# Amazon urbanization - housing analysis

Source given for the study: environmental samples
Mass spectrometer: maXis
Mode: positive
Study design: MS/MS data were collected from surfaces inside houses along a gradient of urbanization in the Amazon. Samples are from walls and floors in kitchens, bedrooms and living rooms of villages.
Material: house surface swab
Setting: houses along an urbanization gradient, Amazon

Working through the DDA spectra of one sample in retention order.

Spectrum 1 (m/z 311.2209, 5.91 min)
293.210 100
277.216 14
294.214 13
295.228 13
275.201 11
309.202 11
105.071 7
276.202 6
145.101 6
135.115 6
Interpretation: The ion is C18H31O4+.
Peak assignments: 145.101: C11H13+; 275.201: C18H27O2+ (2 H2O lost); 293.210: C18H29O3+ (H2O lost)

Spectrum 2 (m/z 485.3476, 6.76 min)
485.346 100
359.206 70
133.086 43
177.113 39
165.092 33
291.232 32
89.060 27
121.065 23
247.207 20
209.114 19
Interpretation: Ion C27H49O7+, likely [M+H]+ of C27H48O7; structure open.
Possible structures for C27H48O7 [M+H]+ (probability): CCCCCCC(C)(C)c1ccc(OCCOCCOCCOCCOCCOCCO)cc1: 26%; CCCCCCCCCc1ccc(OCCOCCOCCOCCOCCOCCO)cc1: 5%; none of these: 69%
Peak assignments: 121.065: C8H9O+; 247.207: C17H27O+; 291.232: C19H31O2+; 359.206: C18H31O7+; 485.346: precursor

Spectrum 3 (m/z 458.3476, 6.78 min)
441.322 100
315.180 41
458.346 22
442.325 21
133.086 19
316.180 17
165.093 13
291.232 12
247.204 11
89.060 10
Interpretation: The ion is C25H48NO6+. This ion alone may not settle the call.
Peak assignments: 247.204: C17H27O+; 315.180: C16H27O6+; 441.322: C25H45O6+ (NH3 lost); 458.346: precursor

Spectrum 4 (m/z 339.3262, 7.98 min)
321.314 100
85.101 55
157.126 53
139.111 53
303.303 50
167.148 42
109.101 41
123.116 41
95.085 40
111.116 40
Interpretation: The ion is C22H43O2+.
Peak assignments: 85.101: C6H13+; 95.085: C7H11+; 109.101: C8H13+; 111.116: C8H15+; 123.116: C9H15+; 139.111: C9H15O+; 303.303: C22H39+ (2 H2O lost); 321.314: C22H41O+ (H2O lost)
